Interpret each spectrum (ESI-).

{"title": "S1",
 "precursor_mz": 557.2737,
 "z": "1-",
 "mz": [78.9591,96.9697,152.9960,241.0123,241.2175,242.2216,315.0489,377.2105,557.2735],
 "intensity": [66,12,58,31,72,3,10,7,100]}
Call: Level 3: LPI 15:0 | C24H47O12P | [M-H]-. Energy setting: 27.5.
Peak formulas, by exact mass: 78.9591 = O3P-; 96.9697 = H2O4P-; 152.9960 = C3H6O5P-; 241.0123 = C6H10O8P-; 241.2175 = C15H29O2-; 315.0489 = C9H16O10P-; 377.2105 = C18H34O6P-; 557.2735 = C24H46O12P- (precursor)

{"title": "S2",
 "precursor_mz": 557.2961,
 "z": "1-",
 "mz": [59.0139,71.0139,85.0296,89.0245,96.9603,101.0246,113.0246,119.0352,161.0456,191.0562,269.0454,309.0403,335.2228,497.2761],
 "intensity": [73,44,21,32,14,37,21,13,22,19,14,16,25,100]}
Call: C28H45O11-; most likely C26H42O9 as [M+CH3COO]-. No structure assigned. Confidence 0.91. Energy setting: 27.5.
Peak formulas, by exact mass: 59.0139 = C2H3O2-; 71.0139 = C3H3O2-; 85.0296 = C4H5O2-; 89.0245 = C3H5O3-; 101.0246 = C4H5O3-; 113.0246 = C5H5O3-; 119.0352 = C4H7O4-; 161.0456 = C6H9O5-; 191.0562 = C7H11O6-; 269.0454 = C15H9O5-; 335.2228 = C20H31O4-; 497.2761 = C26H41O9-

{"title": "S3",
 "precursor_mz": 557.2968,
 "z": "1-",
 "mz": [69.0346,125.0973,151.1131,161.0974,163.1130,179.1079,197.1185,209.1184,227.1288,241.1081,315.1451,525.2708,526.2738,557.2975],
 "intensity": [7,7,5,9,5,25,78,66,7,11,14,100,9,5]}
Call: The ion is C28H45O11-. Confidence 0.97. Energy setting: 27.5.
Peak formulas, by exact mass: 69.0346 = C4H5O-; 125.0973 = C8H13O-; 151.1131 = C10H15O-; 161.0974 = C11H13O-; 163.1130 = C11H15O-; 179.1079 = C11H15O2-; 197.1185 = C11H17O3-; 209.1184 = C12H17O3-; 227.1288 = C12H19O4-; 241.1081 = C12H17O5-; 315.1451 = C15H23O7-; 525.2708 = C27H41O10-; 557.2975 = C28H45O11- (precursor)

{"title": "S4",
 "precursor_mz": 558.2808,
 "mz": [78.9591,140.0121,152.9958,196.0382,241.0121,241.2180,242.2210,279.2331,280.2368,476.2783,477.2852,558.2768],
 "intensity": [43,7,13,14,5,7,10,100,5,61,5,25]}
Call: No confident match or formula. Energy setting: 27.5.

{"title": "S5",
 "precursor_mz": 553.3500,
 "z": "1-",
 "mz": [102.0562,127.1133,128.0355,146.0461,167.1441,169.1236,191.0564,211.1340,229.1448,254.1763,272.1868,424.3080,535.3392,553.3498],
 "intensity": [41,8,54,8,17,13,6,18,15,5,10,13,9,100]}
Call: C29H49N2O8-; most likely C29H50N2O8 as [M-H]-. No structure assigned. Confidence 0.95. Energy setting: 27.5.
Peak formulas, by exact mass: 102.0562 = C4H8NO2-; 127.1133 = C8H15O-; 128.0355 = C5H6NO3-; 146.0461 = C5H8NO4-; 167.1441 = C11H19O-; 169.1236 = C10H17O2-; 191.0564 = C7H11O6-; 211.1340 = C12H19O3-; 229.1448 = C12H21O4-; 254.1763 = C14H24NO3-; 272.1868 = C14H26NO4-; 424.3080 = C24H42NO5-; 535.3392 = C29H47N2O7-; 553.3498 = C29H49N2O8- (precursor)

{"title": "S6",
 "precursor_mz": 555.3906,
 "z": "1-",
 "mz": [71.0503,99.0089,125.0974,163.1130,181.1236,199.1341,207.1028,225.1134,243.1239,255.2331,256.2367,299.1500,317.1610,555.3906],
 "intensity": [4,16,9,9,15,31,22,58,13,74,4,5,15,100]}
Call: The ion is C31H55O8-. Class: Fatty Acyls. Confidence 0.99. Energy setting: 27.5.
Peak formulas, by exact mass: 71.0503 = C4H7O-; 99.0089 = C4H3O3-; 125.0974 = C8H13O-; 163.1130 = C11H15O-; 181.1236 = C11H17O2-; 199.1341 = C11H19O3-; 207.1028 = C12H15O3-; 225.1134 = C12H17O4-; 243.1239 = C12H19O5-; 255.2331 = C16H31O2-; 299.1500 = C15H23O6-; 317.1610 = C15H25O7-; 555.3906 = C31H55O8- (precursor)

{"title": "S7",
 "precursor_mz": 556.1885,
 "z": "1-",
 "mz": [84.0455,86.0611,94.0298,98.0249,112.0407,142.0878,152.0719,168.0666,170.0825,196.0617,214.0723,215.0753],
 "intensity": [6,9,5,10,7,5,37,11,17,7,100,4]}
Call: Tentative composition C21H34NO16-. Confidence 0.84. Energy setting: 27.5.
Peak formulas, by exact mass: 84.0455 = C4H6NO-; 86.0611 = C4H8NO-; 94.0298 = C5H4NO-; 98.0249 = C4H4NO2-; 112.0407 = C5H6NO2-; 142.0878 = C7H12NO2-; 152.0719 = C8H10NO2-; 168.0666 = C8H10NO3-; 170.0825 = C8H12NO3-; 196.0617 = C9H10NO4-; 214.0723 = C9H12NO5-

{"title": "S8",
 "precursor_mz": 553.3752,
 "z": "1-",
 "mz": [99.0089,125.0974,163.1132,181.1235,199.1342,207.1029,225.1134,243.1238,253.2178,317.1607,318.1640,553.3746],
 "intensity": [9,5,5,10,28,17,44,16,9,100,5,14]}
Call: The ion is C31H53O8-. Class: Glycerolipids. Confidence 0.98. Energy setting: 27.5.
Peak formulas, by exact mass: 99.0089 = C4H3O3-; 125.0974 = C8H13O-; 163.1132 = C11H15O-; 181.1235 = C11H17O2-; 199.1342 = C11H19O3-; 207.1029 = C12H15O3-; 225.1134 = C12H17O4-; 243.1238 = C12H19O5-; 253.2178 = C16H29O2-; 317.1607 = C15H25O7-; 553.3746 = C31H53O8- (precursor)

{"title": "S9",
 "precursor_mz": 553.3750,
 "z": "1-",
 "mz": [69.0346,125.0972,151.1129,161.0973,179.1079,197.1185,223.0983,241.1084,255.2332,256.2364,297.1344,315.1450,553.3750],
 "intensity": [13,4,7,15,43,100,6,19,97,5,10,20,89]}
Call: The ion is C31H53O8-. Confidence 0.99. Energy setting: 27.5.
Peak formulas, by exact mass: 69.0346 = C4H5O-; 125.0972 = C8H13O-; 151.1129 = C10H15O-; 161.0973 = C11H13O-; 179.1079 = C11H15O2-; 197.1185 = C11H17O3-; 223.0983 = C12H15O4-; 241.1084 = C12H17O5-; 255.2332 = C16H31O2-; 297.1344 = C15H21O6-; 315.1450 = C15H23O7-; 553.3750 = C31H53O8- (precursor)

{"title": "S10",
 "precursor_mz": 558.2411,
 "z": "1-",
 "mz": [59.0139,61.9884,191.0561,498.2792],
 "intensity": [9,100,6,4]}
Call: Level 4: C22H40NO15-. Energy setting: 27.5.
Peak formulas, by exact mass: 59.0139 = C2H3O2-; 191.0561 = C7H11O6-

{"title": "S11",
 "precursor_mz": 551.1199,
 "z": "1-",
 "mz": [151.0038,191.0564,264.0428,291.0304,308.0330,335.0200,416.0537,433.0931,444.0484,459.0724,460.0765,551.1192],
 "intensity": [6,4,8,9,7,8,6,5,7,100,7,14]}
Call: C28H23O12-; most likely C28H24O12 as [M-H]-. No structure assigned. Confidence 0.99. Energy setting: 27.5.
Peak formulas, by exact mass: 191.0564 = C7H11O6-; 433.0931 = C24H17O8-; 459.0724 = C25H15O9-; 551.1192 = C28H23O12- (precursor)

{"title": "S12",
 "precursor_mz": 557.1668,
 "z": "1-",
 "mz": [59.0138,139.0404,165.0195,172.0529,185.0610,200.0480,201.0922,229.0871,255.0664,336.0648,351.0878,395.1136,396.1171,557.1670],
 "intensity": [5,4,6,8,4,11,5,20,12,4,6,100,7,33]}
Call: C28H29O12-; most likely C28H30O12 as [M-H]-. No structure assigned. Confidence 0.80. Energy setting: 27.5.
Peak formulas, by exact mass: 59.0138 = C2H3O2-; 139.0404 = C7H7O3-; 165.0195 = C8H5O4-; 185.0610 = C12H9O2-; 200.0480 = C12H8O3-•; 201.0922 = C13H13O2-; 229.0871 = C14H13O3-; 255.0664 = C15H11O4-; 351.0878 = C20H15O6-; 395.1136 = C22H19O7-; 557.1670 = C28H29O12- (precursor)

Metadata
Organism listed for the study: Juncus setchuensis
Mass spectrometer: Q Exactive
Study: Reference metabolome of Juncus setchuensis, several tissues, redundant spectra removed
